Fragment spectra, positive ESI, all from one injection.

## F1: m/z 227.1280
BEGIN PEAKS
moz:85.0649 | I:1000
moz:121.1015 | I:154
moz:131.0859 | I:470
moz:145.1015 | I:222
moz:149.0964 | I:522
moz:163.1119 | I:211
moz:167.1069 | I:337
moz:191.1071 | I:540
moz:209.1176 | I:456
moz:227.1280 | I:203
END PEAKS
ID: Formula C12H18O4, ion [M+H]+. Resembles 12-hydroxyjasmonic acid (O=C(O)CC1CCC(=O)C1CC=CCCO) but not peak for peak; possibly an isomer. Observed at 2.5 min.
Peaks:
- m/z 227.1280 precursor
- m/z 209.1176 C12H17O3+ (loss of H2O)
- m/z 191.1071 C12H15O2+ (loss of 2 H2O)
- m/z 167.1069 C10H15O2+ (loss of C2H4O2)
- m/z 163.1119 C11H15O+ (loss of CH2O2 + H2O)
- m/z 149.0964 C10H13O+ (loss of C2H6O3)
- m/z 145.1015 C11H13+ (loss of CH6O4)
- m/z 131.0859 C10H11+ (loss of C2H8O4)
- m/z 85.0649 C5H9O+

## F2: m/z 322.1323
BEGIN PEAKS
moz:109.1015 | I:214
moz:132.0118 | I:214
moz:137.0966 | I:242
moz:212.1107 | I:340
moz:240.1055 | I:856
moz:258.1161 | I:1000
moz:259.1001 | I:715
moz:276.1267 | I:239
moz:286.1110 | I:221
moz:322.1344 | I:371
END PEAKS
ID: Ion C13H24NO6S+, likely [M+H]+ of C13H23NO6S; structure open. Estimated probability 0.98. Observed at 2.6 min.
Peaks:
- m/z 322.1344 precursor
- m/z 286.1110 C13H20NO4S+ (loss of 2 H2O)
- m/z 276.1267 C12H22NO4S+ (loss of CH2O2)
- m/z 259.1001 C12H19O4S+ (loss of CH5NO2)
- m/z 258.1161 C12H20NO3S+ (loss of CH2O2 + H2O)
- m/z 240.1055 C12H18NO2S+ (loss of CH6O4)
- m/z 212.1107 C11H18NOS+
- m/z 137.0966 C9H13O+
- m/z 132.0118 C4H6NO2S+
- m/z 109.1015 C8H13+

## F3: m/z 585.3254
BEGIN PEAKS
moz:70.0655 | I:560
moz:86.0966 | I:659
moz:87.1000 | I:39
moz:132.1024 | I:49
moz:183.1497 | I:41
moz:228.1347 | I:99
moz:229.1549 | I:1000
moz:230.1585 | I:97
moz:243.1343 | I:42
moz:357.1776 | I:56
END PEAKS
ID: Ion C26H45N6O9+, likely [M+H]+ of C26H44N6O9; structure open. Estimated probability 0.96. Observed at 2.7 min.
Peaks:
- m/z 357.1776 C15H25N4O6+
- m/z 243.1343 C11H19N2O4+
- m/z 229.1549 C11H21N2O3+
- m/z 228.1347 C10H18N3O3+
- m/z 183.1497 C10H19N2O+
- m/z 132.1024 C6H14NO2+
- m/z 86.0966 C5H12N+
- m/z 70.0655 C4H8N+

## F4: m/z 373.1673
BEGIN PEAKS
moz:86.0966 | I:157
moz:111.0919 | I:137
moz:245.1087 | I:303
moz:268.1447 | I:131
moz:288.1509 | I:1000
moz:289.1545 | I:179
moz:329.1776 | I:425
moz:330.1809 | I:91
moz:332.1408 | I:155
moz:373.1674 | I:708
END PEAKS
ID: Ion C19H22FN4O3+, likely [M+H]+ of C19H21FN4O3; structure open. Estimated probability 0.96. Observed at 2.7 min.
Peaks:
- m/z 373.1674 precursor
- m/z 332.1408 C17H19FN3O3+ (loss of C2H3N)
- m/z 329.1776 C18H22FN4O+ (loss of CO2)
- m/z 268.1447 C16H18N3O+
- m/z 111.0919 C6H11N2+
- m/z 86.0966 C5H12N+
Ranked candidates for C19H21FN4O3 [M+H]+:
- CC(=N)N1CCN(c2cc3c(cc2F)c(=O)c(C(=O)O)cn3C2CC2)CC1 (in silico) (0.11)
- none of these (0.89)

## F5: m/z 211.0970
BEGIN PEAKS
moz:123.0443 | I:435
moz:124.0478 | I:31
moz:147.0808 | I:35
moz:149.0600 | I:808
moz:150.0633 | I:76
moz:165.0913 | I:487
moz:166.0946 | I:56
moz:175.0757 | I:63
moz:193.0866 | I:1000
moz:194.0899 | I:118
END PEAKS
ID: Ion C11H15O4+, likely [M+H]+ of C11H14O4; structure open. Estimated probability 1.00. Observed at 2.7 min.
Peaks:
- m/z 193.0866 C11H13O3+ (loss of H2O)
- m/z 175.0757 C11H11O2+ (loss of 2 H2O)
- m/z 165.0913 C10H13O2+ (loss of CH2O2)
- m/z 149.0600 C9H9O2+ (loss of C2H6O2)
- m/z 123.0443 C7H7O2+ (loss of C4H8O2)
Ranked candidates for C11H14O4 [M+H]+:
- O=C(O)CCCCc1cc(O)cc(O)c1 (0.42)
- 5-34DiHydroxyPhenylValeric acid, O=C(O)CCCCc1ccc(O)c(O)c1 (0.08)
- none of these (0.50)

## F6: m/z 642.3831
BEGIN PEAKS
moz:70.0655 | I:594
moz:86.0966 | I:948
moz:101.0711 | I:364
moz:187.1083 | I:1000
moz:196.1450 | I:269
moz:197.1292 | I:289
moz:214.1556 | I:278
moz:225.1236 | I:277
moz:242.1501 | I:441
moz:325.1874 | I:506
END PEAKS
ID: Ion C29H52N7O9+, likely [M+H]+ of C29H51N7O9; structure open. Estimated probability 0.98. Observed at 2.7 min.
Peaks:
- m/z 242.1501 C11H20N3O3+
- m/z 225.1236 C11H17N2O3+
- m/z 214.1556 C10H20N3O2+
- m/z 197.1292 C10H17N2O2+
- m/z 196.1450 C10H18N3O+
- m/z 187.1083 C8H15N2O3+
- m/z 101.0711 C4H9N2O+
- m/z 86.0966 C5H12N+
- m/z 70.0655 C4H8N+

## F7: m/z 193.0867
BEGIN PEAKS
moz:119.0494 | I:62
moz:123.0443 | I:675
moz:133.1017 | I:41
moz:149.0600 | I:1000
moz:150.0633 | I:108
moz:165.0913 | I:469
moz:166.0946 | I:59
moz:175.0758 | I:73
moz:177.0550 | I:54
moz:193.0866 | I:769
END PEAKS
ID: Composition C11H13O3+; not identified further. Estimated probability 1.00. Observed at 2.7 min.
Peaks:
- m/z 193.0866 precursor
- m/z 177.0550 C10H9O3+ (loss of CH4)
- m/z 175.0758 C11H11O2+ (loss of H2O)
- m/z 165.0913 C10H13O2+ (loss of CO)
- m/z 149.0600 C9H9O2+ (loss of C2H4O)
- m/z 123.0443 C7H7O2+ (loss of C4H6O)
- m/z 119.0494 C8H7O+ (loss of C3H6O2)

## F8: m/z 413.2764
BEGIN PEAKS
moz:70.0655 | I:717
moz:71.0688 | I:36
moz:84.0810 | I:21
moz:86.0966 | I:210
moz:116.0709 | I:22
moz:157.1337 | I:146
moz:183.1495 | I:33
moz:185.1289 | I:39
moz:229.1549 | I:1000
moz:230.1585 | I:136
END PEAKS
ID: Ion C20H37N4O5+, likely [M+H]+ of C20H36N4O5; structure open. Estimated probability 0.99. Observed at 2.8 min.
Peaks:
- m/z 229.1549 C11H21N2O3+
- m/z 157.1337 C8H17N2O+
- m/z 86.0966 C5H12N+
- m/z 70.0655 C4H8N+

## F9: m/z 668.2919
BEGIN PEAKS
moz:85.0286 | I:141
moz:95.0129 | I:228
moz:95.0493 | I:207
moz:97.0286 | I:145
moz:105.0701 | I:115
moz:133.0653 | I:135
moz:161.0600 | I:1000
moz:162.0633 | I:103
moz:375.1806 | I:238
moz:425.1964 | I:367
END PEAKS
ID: Ion C32H46NO14+, likely [M+NH4]+ of C32H42O14; structure open. Estimated probability 0.99. Observed at 2.8 min.
Peaks:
- m/z 425.1964 C25H29O6+
- m/z 375.1806 C21H27O6+
- m/z 161.0600 C10H9O2+
- m/z 133.0653 C9H9O+
- m/z 105.0701 C8H9+
- m/z 97.0286 C5H5O2+
- m/z 95.0493 C6H7O+
- m/z 95.0129 C5H3O2+
- m/z 85.0286 C4H5O2+
Ranked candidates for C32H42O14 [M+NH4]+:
- CC1(C)OC2CC(=O)OCC23C1CC(=O)C1(C)C3CCC(C)(C(OC2OC(CO)C(O)C(O)C2O)c2ccoc2)C12OC2C(=O)O (0.47)
- Ichangin 4-glucoside, CC(C)(O)C1CC(=O)C2(C)C(CCC3(C)C(c4ccoc4)OC(=O)C4OC432)C12COC(=O)CC2OC1OC(CO)C(O)C(O)C1O (0.08)
- CC(C)(OC1OC(CO)C(O)C(O)C1O)C1CC(=O)C2(C)C(CCC3(C)C(c4ccoc4)OC(=O)C4OC432)C12COC(=O)CC2O (0.03)
- none of these (0.42)

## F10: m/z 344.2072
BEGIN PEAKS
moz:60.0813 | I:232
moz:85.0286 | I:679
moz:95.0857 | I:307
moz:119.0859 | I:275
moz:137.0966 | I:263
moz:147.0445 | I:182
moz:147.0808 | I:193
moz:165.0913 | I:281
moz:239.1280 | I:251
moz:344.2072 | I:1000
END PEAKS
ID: Fragments are those of a acylcarnitine. Mass fits CAR 10:2;O2, C17H29NO6, as [M+H]+. The places of the oxygens and of any double bond are not determined. Observed at 2.8 min.
Peaks:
- m/z 344.2072 precursor
- m/z 239.1280 C13H19O4+
- m/z 165.0913 C10H13O2+
- m/z 147.0808 C10H11O+
- m/z 147.0445 C9H7O2+
- m/z 137.0966 C9H13O+
- m/z 119.0859 C9H11+
- m/z 95.0857 C7H11+
- m/z 85.0286 C4H5O2+
- m/z 60.0813 C3H10N+

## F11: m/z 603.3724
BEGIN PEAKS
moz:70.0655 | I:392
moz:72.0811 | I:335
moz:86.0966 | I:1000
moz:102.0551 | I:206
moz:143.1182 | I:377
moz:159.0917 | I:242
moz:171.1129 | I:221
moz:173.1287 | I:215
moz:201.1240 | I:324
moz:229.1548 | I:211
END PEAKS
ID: Ion C27H51N6O9+, likely [M+H]+ of C27H50N6O9; structure open. Class: Carboxylic acids and derivatives. Estimated probability 0.93. Observed at 2.9 min.
Peaks:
- m/z 229.1548 C11H21N2O3+
- m/z 201.1240 C9H17N2O3+
- m/z 173.1287 C8H17N2O2+
- m/z 171.1129 C8H15N2O2+
- m/z 159.0917 C10H11N2+
- m/z 143.1182 C7H15N2O+
- m/z 102.0551 C4H8NO2+
- m/z 86.0966 C5H12N+
- m/z 72.0811 C4H10N+
- m/z 70.0655 C4H8N+

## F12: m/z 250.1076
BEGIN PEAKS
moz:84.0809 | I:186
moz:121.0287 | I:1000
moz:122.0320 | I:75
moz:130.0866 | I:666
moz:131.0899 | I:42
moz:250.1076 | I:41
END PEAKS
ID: Ion C13H16NO4+, likely [M+H]+ of C13H15NO4; structure open. Estimated probability 0.98. Observed at 2.9 min.
Peaks:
- m/z 250.1076 precursor
- m/z 130.0866 C6H12NO2+
- m/z 121.0287 C7H5O2+
- m/z 84.0809 C5H10N+
Ranked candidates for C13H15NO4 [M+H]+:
- 1-(4-hydroxybenzoyl)piperidine-2-carboxylic acid, O=C(O)C1CCCCN1C(=O)c1ccc(O)cc1 (0.12)
- 1-(4-hydroxybenzoyl)-2-methylpyrrolidine-2-carboxylic acid, CC1(C(=O)O)CCCN1C(=O)c1ccc(O)cc1 (0.05)
- none of these (0.83)

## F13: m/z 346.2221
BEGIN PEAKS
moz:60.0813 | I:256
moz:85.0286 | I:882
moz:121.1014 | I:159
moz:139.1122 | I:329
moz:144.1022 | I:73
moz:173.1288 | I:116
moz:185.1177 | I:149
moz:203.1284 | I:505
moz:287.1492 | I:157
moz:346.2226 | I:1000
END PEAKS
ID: Fragments are those of a acylcarnitine. Mass fits CAR 10:1;O2, C17H31NO6, as [M+H]+. Observed at 2.9 min.
Peaks:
- m/z 346.2226 precursor
- m/z 287.1492 C14H23O6+ (loss of C3H9N)
- m/z 203.1284 C10H19O4+
- m/z 185.1177 C10H17O3+
- m/z 144.1022 C7H14NO2+
- m/z 139.1122 C9H15O+
- m/z 121.1014 C9H13+
- m/z 85.0286 C4H5O2+
- m/z 60.0813 C3H10N+

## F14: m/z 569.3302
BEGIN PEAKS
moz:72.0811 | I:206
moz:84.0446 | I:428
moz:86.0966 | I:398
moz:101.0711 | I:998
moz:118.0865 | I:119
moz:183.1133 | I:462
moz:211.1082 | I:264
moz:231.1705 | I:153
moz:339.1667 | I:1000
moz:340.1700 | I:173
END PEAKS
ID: Ion C26H45N6O8+, likely [M+H]+ of C26H44N6O8; structure open. Class: Polypeptides. Estimated probability 0.94. Observed at 3.0 min.
Peaks:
- m/z 339.1667 C15H23N4O5+
- m/z 231.1705 C11H23N2O3+
- m/z 211.1082 C10H15N2O3+
- m/z 183.1133 C9H15N2O2+
- m/z 118.0865 C5H12NO2+
- m/z 101.0711 C4H9N2O+
- m/z 86.0966 C5H12N+
- m/z 84.0446 C4H6NO+
- m/z 72.0811 C4H10N+
Ranked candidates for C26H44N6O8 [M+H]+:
- CCC(C)C(NC(=O)C(CCC(N)=O)NC(=O)C(NC(=O)C1CCC(=O)N1)C(C)C)C(=O)NC(C(=O)O)C(C)C (in silico) (0.06)
- CC(C)CC(NC(=O)C(CCC(N)=O)NC(=O)C(NC(=O)C1CCC(=O)N1)C(C)C)C(=O)NC(C(=O)O)C(C)C (in silico) (0.05)
- none of these (0.89)

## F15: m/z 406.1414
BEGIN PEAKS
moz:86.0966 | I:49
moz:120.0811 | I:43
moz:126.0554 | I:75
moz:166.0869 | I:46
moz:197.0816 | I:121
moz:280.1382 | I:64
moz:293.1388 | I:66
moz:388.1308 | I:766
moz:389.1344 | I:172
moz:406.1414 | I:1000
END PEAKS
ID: Ion C20H25NO6P+; neutral C20H24NO6P, RDBE 10; structure open. Observed at 3.1 min.
Peaks:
- m/z 406.1414 precursor
- m/z 388.1308 C20H23NO5P+ (loss of H2O)
- m/z 166.0869 C9H12NO2+
- m/z 126.0554 C6H8NO2+
- m/z 120.0811 C8H10N+
- m/z 86.0966 C5H12N+

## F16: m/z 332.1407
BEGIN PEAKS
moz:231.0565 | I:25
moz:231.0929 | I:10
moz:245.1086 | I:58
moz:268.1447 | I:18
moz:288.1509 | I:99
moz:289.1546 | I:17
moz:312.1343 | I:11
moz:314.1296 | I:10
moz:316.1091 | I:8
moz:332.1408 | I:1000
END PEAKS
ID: Ion C17H19FN3O3+, likely [M+H]+ of C17H18FN3O3; structure open. Estimated probability 0.97. Observed at 3.1 min.
Peaks:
- m/z 332.1408 precursor
- m/z 316.1091 C16H15FN3O3+ (loss of CH4)
- m/z 314.1296 C17H17FN3O2+ (loss of H2O)
- m/z 312.1343 C17H18N3O3+ (loss of HF)
- m/z 288.1509 C16H19FN3O+ (loss of CO2)
- m/z 268.1447 C16H18N3O+ (loss of CHFO2)
- m/z 231.0565 C12H8FN2O2+

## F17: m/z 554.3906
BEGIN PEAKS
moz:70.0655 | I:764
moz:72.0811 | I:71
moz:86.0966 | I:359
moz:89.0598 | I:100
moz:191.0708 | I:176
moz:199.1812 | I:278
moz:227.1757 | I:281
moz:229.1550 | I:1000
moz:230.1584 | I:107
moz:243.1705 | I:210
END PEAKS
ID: Ion C28H52N5O6+, likely [M+H]+ of C28H51N5O6; structure open. Estimated probability 0.92. Observed at 3.1 min.
Peaks:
- m/z 243.1705 C12H23N2O3+
- m/z 229.1550 C11H21N2O3+
- m/z 227.1757 C12H23N2O2+
- m/z 199.1812 C11H23N2O+
- m/z 191.0708 C11H11O3+
- m/z 86.0966 C5H12N+
- m/z 72.0811 C4H10N+
- m/z 70.0655 C4H8N+

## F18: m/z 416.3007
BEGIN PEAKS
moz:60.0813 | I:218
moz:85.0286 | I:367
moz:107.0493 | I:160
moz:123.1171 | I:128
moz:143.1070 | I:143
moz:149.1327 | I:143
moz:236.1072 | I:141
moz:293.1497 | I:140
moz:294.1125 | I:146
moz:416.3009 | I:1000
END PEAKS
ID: acylcarnitine; CAR 15:1;O2; C22H41NO6; [M+H]+. Observed at 3.2 min.
Peaks:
- m/z 416.3009 precursor
- m/z 149.1327 C11H17+
- m/z 143.1070 C8H15O2+
- m/z 123.1171 C9H15+
- m/z 107.0493 C7H7O+
- m/z 85.0286 C4H5O2+
- m/z 60.0813 C3H10N+

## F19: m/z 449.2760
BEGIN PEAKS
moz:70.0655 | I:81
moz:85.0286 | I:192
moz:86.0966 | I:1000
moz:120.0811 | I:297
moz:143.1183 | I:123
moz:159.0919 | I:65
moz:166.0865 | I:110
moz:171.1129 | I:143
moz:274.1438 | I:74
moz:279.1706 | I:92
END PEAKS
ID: Ion C23H37N4O5+, likely [M+H]+ of C23H36N4O5; structure open. Class: Polypeptides. Estimated probability 0.94. Observed at 3.2 min.
Peaks:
- m/z 279.1706 C15H23N2O3+
- m/z 274.1438 C16H20NO3+
- m/z 171.1129 C8H15N2O2+
- m/z 166.0865 C9H12NO2+
- m/z 159.0919 C10H11N2+
- m/z 143.1183 C7H15N2O+
- m/z 120.0811 C8H10N+
- m/z 86.0966 C5H12N+
- m/z 85.0286 C4H5O2+
- m/z 70.0655 C4H8N+

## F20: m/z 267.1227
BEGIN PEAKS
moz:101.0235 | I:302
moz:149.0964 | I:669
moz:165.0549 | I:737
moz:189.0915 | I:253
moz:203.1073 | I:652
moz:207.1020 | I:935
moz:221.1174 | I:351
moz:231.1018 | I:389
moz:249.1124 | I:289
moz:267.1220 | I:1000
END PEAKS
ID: Best ion formula, uncertain: C14H19O5+. Estimated probability 0.79. Observed at 3.3 min.
Peaks:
- m/z 267.1220 precursor
- m/z 249.1124 C14H17O4+ (loss of H2O)
- m/z 231.1018 C14H15O3+ (loss of 2 H2O)
- m/z 221.1174 C13H17O3+ (loss of CH2O2)
- m/z 207.1020 C12H15O3+ (loss of C2H4O2)
- m/z 203.1073 C13H15O2+ (loss of CH2O2 + H2O)
- m/z 189.0915 C12H13O2+ (loss of C2H6O3)
- m/z 165.0549 C9H9O3+
- m/z 149.0964 C10H13O+
- m/z 101.0235 C4H5O3+

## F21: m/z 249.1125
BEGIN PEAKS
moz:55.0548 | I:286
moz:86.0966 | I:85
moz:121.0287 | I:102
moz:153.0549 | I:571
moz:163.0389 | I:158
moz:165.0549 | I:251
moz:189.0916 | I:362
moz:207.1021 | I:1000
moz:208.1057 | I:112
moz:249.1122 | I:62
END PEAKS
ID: Composition C14H17O4+; not identified further. Estimated probability 1.00. Observed at 3.3 min.
Peaks:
- m/z 249.1122 precursor
- m/z 207.1021 C12H15O3+ (loss of C2H2O)
- m/z 189.0916 C12H13O2+ (loss of C2H4O2)
- m/z 165.0549 C9H9O3+ (loss of C5H8O)
- m/z 163.0389 C9H7O3+ (loss of C5H10O)
- m/z 153.0549 C8H9O3+ (loss of C6H8O)
- m/z 121.0287 C7H5O2+
- m/z 55.0548 C4H7+

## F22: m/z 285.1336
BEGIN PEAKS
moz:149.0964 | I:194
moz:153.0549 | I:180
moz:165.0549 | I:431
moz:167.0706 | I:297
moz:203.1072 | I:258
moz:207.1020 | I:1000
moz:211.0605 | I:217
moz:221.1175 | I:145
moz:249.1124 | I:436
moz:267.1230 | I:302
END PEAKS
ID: Ion C14H21O6+, likely [M+H]+ of C14H20O6; structure open. Estimated probability 0.98. Observed at 3.3 min.
Peaks:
- m/z 267.1230 C14H19O5+ (loss of H2O)
- m/z 249.1124 C14H17O4+ (loss of 2 H2O)
- m/z 221.1175 C13H17O3+ (loss of CH2O2 + H2O)
- m/z 211.0605 C10H11O5+ (loss of C4H10O)
- m/z 207.1020 C12H15O3+ (loss of C2H6O3)
- m/z 203.1072 C13H15O2+ (loss of CH6O4)
- m/z 167.0706 C9H11O3+
- m/z 165.0549 C9H9O3+
- m/z 153.0549 C8H9O3+
- m/z 149.0964 C10H13O+
Ranked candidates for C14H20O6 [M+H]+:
- Cc1c(CCCC(C)O)oc(CCC(=O)O)c1C(=O)O (0.21)
- none of these (0.79)

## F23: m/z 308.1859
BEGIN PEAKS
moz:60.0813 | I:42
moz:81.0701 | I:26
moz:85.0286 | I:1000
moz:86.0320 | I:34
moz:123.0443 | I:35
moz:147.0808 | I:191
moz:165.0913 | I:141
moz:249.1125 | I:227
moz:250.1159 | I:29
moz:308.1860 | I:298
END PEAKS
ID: Composition C17H26NO4+; not identified further. Class: Fatty Acyls. Estimated probability 1.00. Observed at 3.3 min.
Peaks:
- m/z 308.1860 precursor
- m/z 249.1125 C14H17O4+ (loss of C3H9N)
- m/z 165.0913 C10H13O2+
- m/z 147.0808 C10H11O+
- m/z 85.0286 C4H5O2+
- m/z 60.0813 C3H10N+

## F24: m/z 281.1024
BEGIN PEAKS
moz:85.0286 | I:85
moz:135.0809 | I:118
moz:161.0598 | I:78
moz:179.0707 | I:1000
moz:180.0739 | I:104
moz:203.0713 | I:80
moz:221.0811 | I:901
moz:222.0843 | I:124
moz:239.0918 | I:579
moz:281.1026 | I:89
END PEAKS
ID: Ion C14H17O6+, likely [M+H]+ of C14H16O6; structure open. Estimated probability 0.85. Observed at 3.3 min.
Peaks:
- m/z 281.1026 precursor
- m/z 239.0918 C12H15O5+ (loss of C2H2O)
- m/z 221.0811 C12H13O4+ (loss of C2H4O2)
- m/z 203.0713 C12H11O3+ (loss of C2H6O3)
- m/z 179.0707 C10H11O3+
- m/z 161.0598 C10H9O2+
- m/z 135.0809 C9H11O+
- m/z 85.0286 C4H5O2+

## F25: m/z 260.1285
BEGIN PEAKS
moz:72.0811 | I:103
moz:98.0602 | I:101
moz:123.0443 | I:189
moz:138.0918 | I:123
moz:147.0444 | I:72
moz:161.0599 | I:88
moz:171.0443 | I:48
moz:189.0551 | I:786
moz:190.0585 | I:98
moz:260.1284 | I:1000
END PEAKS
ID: Level 3: related to the [M+H]+ ion of Piperyline, O=C(C=CC=Cc1ccc2c(c1)OCO2)N1CCCC1, with -C (-12.0000 Da). Likely C15H17NO3, observed as [M+H]+. The link is tentative. Observed at 3.3 min.
Peaks:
- m/z 260.1284 precursor
- m/z 189.0551 C11H9O3+ (loss of C4H9N)
- m/z 171.0443 C11H7O2+ (loss of C4H11NO)
- m/z 161.0599 C10H9O2+ (loss of C5H9NO)
- m/z 147.0444 C9H7O2+
- m/z 123.0443 C7H7O2+
- m/z 98.0602 C5H8NO+

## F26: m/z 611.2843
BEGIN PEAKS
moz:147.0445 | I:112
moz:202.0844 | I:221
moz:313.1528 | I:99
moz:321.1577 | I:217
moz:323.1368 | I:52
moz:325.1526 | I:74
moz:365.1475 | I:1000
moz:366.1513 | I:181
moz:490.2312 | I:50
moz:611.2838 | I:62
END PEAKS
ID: Ion C33H40N4NaO6+, likely [M+Na]+ of C33H40N4O6; structure open. Estimated probability 0.95. Observed at 3.4 min.
Peaks:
- m/z 611.2838 precursor
- m/z 490.2312 C26H33N3NaO5+
- m/z 325.1526 C17H22N2NaO3+
- m/z 321.1577 C18H22N2NaO2+
- m/z 313.1528 C16H22N2NaO3+
- m/z 202.0844 C10H13NNaO2+
- m/z 147.0445 C9H7O2+
Ranked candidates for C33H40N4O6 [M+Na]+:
- C=CC1=C(C)C(Cc2[nH]c(Cc3[nH]c(CC4NC(=O)C(C)=C4C=C)c(C)c3CCC(=O)O)c(CCC(=O)O)c2C)NC1=O (0.46)
- C=CC1=C(C)C(Cc2[nH]c(Cc3[nH]c(CC4NC(=O)C(C=C)=C4C)c(C)c3CCC(=O)O)c(CCC(=O)O)c2C)NC1=O (in silico) (0.04)
- none of these (0.50)

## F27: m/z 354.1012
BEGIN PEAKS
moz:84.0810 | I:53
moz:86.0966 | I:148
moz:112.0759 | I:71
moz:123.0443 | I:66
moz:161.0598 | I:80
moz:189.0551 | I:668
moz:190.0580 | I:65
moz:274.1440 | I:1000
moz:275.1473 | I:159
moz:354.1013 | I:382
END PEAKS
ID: Ion C16H20NO6S+, likely [M+H]+ of C16H19NO6S; structure open. Estimated probability 0.99. Observed at 3.5 min.
Peaks:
- m/z 354.1013 precursor
- m/z 274.1440 C16H20NO3+ (loss of SO3)
- m/z 189.0551 C11H9O3+
- m/z 161.0598 C10H9O2+
- m/z 123.0443 C7H7O2+
- m/z 112.0759 C6H10NO+
- m/z 86.0966 C5H12N+
- m/z 84.0810 C5H10N+
Ranked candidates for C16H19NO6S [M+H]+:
- O=C(C=CC=Cc1ccc(OS(=O)(=O)O)c(O)c1)N1CCCCC1 (in silico) (0.06)
- O=C(C=CC=Cc1ccc(O)c(OS(=O)(=O)O)c1)N1CCCCC1 (in silico) (0.05)
- none of these (0.89)

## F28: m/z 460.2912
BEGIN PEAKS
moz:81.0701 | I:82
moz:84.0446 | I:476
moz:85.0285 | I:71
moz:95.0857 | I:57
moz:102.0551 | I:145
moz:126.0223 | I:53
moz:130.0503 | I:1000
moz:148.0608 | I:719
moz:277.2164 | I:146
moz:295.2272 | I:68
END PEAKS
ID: Ion C23H42NO8+, likely [M+H]+ of C23H41NO8; structure open. Estimated probability 0.93. Observed at 3.5 min.
Peaks:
- m/z 295.2272 C18H31O3+
- m/z 277.2164 C18H29O2+
- m/z 148.0608 C5H10NO4+
- m/z 130.0503 C5H8NO3+
- m/z 102.0551 C4H8NO2+
- m/z 95.0857 C7H11+
- m/z 85.0285 C4H5O2+
- m/z 84.0446 C4H6NO+
- m/z 81.0701 C6H9+

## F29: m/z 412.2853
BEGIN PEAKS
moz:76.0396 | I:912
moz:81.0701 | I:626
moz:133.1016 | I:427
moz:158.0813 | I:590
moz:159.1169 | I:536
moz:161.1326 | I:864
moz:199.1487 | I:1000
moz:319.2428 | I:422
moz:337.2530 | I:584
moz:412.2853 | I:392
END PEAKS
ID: Level 3: related to the [M+H-2H2O]+ ion of Glycoursodeoxycholic acid, CC(CCC(=O)NCC(=O)O)C1CCC2C3C(O)CC4CC(O)CCC4(C)C3CCC12C, with -H2 (-2.0157 Da). That gives C26H38NO3+. The scaffold is a hypothesis. Observed at 3.5 min.
Peaks:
- m/z 412.2853 precursor
- m/z 337.2530 C24H33O+ (loss of C2H5NO2)
- m/z 319.2428 C24H31+ (loss of C2H7NO3)
- m/z 199.1487 C15H19+
- m/z 161.1326 C12H17+
- m/z 159.1169 C12H15+
- m/z 158.0813 C7H12NO3+
- m/z 133.1016 C10H13+
- m/z 81.0701 C6H9+
- m/z 76.0396 C2H6NO2+

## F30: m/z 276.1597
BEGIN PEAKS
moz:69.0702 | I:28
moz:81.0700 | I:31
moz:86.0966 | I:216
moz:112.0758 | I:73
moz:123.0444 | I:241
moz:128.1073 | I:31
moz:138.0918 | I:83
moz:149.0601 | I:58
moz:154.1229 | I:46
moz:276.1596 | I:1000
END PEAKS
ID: Ion C16H22NO3+, likely [M+H]+ of C16H21NO3; structure open. Estimated probability 0.93. Observed at 3.6 min.
Peaks:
- m/z 276.1596 precursor
- m/z 154.1229 C9H16NO+
- m/z 149.0601 C9H9O2+
- m/z 138.0918 C8H12NO+
- m/z 128.1073 C7H14NO+
- m/z 123.0444 C7H7O2+
- m/z 112.0758 C6H10NO+
- m/z 86.0966 C5H12N+
- m/z 81.0700 C6H9+
- m/z 69.0702 C5H9+
Ranked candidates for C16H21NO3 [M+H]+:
- O=C(C=CCCc1ccc(O)c(O)c1)N1CCCCC1 (in silico) (0.18)
- none of these (0.82)

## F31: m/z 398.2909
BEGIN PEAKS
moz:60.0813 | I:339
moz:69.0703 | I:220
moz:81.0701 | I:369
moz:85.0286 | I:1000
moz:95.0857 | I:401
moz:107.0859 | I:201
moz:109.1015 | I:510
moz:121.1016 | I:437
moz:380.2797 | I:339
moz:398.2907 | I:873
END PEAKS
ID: CAR 15:2;O, C22H39NO5, [M+H]+; acylcarnitine by its class-specific fragments. Observed at 3.6 min.
Peaks:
- m/z 398.2907 precursor
- m/z 380.2797 C22H38NO4+ (loss of H2O)
- m/z 121.1016 C9H13+
- m/z 109.1015 C8H13+
- m/z 107.0859 C8H11+
- m/z 95.0857 C7H11+
- m/z 85.0286 C4H5O2+
- m/z 81.0701 C6H9+
- m/z 69.0703 C5H9+
- m/z 60.0813 C3H10N+

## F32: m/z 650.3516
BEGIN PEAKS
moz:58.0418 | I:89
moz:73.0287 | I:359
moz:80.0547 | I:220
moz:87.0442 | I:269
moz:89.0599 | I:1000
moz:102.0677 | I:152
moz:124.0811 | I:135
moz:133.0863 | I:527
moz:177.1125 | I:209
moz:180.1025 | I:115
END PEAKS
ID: Ion C32H53NNaO11+, likely [M+Na]+ of C32H53NO11; structure open. Class: Steroids and steroid derivatives. This ion alone may not settle the call. Estimated probability 0.90. Observed at 3.6 min.
Peaks:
- m/z 180.1025 C10H14NO2+
- m/z 177.1125 C8H17O4+
- m/z 133.0863 C6H13O3+
- m/z 89.0599 C4H9O2+
- m/z 87.0442 C4H7O2+
- m/z 73.0287 C3H5O2+

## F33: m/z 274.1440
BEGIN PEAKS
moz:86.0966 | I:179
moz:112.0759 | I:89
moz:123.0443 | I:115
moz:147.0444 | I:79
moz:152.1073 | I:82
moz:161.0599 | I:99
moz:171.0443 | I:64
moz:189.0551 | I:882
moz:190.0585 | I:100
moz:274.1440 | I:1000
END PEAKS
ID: Composition C16H20NO3+; not identified further. Class: Piperidines. Estimated probability 1.00. Observed at 3.6 min.
Peaks:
- m/z 274.1440 precursor
- m/z 189.0551 C11H9O3+ (loss of C5H11N)
- m/z 171.0443 C11H7O2+
- m/z 161.0599 C10H9O2+
- m/z 152.1073 C9H14NO+
- m/z 147.0444 C9H7O2+
- m/z 123.0443 C7H7O2+
- m/z 112.0759 C6H10NO+
- m/z 86.0966 C5H12N+

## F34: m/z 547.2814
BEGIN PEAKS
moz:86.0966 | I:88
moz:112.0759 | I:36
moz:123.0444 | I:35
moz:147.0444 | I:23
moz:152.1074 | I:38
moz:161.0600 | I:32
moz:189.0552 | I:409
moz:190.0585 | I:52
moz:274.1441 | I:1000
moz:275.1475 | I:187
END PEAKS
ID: Composition C32H39N2O6+; not identified further. Estimated probability 0.90. Observed at 3.6 min.
Peaks:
- m/z 274.1441 C16H20NO3+
- m/z 189.0552 C11H9O3+
- m/z 86.0966 C5H12N+

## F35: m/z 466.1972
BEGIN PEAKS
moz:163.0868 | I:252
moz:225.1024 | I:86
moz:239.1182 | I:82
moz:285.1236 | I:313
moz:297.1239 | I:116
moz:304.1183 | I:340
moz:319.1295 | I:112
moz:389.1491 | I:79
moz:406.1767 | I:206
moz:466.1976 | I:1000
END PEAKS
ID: Ion C25H28N3O6+, likely [M+H]+ of C25H27N3O6; structure open. Estimated probability 0.96. Observed at 3.8 min.
Peaks:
- m/z 466.1976 precursor
- m/z 406.1767 C23H24N3O4+ (loss of C2H4O2)
- m/z 389.1491 C23H21N2O4+ (loss of C2H7NO2)
- m/z 319.1295 C16H19N2O5+
- m/z 304.1183 C16H18NO5+
- m/z 297.1239 C17H17N2O3+
- m/z 285.1236 C16H17N2O3+
- m/z 239.1182 C15H15N2O+
- m/z 225.1024 C14H13N2O+
- m/z 163.0868 C9H11N2O+
Ranked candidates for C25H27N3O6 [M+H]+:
- Uroerythrin, C=CC1=C(C)C(=O)N=C1C=c1[nH]c(=Cc2[nH]c(O)c(C)c2CCC(=O)O)c(CCC(=O)O)c1C (0.29)
- C=CC1=C(C)C(=Cc2[nH]c(C=C3NC(=O)C(C)=C3CCC(=O)O)c(CCC(=O)O)c2C)NC1=O (0.25)
- none of these (0.46)

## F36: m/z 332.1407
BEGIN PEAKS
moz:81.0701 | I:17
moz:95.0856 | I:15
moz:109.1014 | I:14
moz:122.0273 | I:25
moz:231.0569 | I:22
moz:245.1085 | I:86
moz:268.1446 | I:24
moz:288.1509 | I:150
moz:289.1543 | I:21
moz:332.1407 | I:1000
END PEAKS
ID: Ion C17H19FN3O3+, likely [M+H]+ of C17H18FN3O3; structure open. Class: Quinolines and derivatives. Estimated probability 0.94. Observed at 3.8 min.
Peaks:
- m/z 332.1407 precursor
- m/z 288.1509 C16H19FN3O+ (loss of CO2)
- m/z 268.1446 C16H18N3O+ (loss of CHFO2)
- m/z 231.0569 C12H8FN2O2+
- m/z 122.0273 C6H3FN2+•
- m/z 109.1014 C8H13+
- m/z 95.0856 C7H11+
- m/z 81.0701 C6H9+

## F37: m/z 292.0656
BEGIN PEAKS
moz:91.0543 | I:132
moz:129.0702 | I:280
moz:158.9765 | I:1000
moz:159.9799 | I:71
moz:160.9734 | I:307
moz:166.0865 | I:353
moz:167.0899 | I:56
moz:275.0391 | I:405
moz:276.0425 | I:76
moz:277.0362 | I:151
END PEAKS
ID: Composition C16H16Cl2N+; not identified further. Estimated probability 0.99. Observed at 3.9 min.
Peaks:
- m/z 275.0391 C16H13Cl2+ (loss of NH3)
- m/z 158.9765 C7H5Cl2+
- m/z 129.0702 C10H9+
- m/z 91.0543 C7H7+

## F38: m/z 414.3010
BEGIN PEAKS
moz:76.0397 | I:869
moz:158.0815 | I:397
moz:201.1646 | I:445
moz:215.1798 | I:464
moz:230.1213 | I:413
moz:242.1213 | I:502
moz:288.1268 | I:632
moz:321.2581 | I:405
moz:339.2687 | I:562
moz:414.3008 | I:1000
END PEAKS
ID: Composition C26H40NO3+; not identified further. Class: Steroids and steroid derivatives. Estimated probability 1.00. Observed at 4.0 min.
Peaks:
- m/z 414.3008 precursor
- m/z 339.2687 C24H35O+ (loss of C2H5NO2)
- m/z 321.2581 C24H33+ (loss of C2H7NO3)
- m/z 215.1798 C16H23+
- m/z 201.1646 C15H21+
- m/z 158.0815 C7H12NO3+
- m/z 76.0397 C2H6NO2+

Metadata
Species: Homo sapiens
Instrument: Q Exactive
Preparation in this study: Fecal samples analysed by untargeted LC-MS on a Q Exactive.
Material: feces
Clinical group: inflammatory bowel disease
Study: IBD Stool Samples Metabolomics
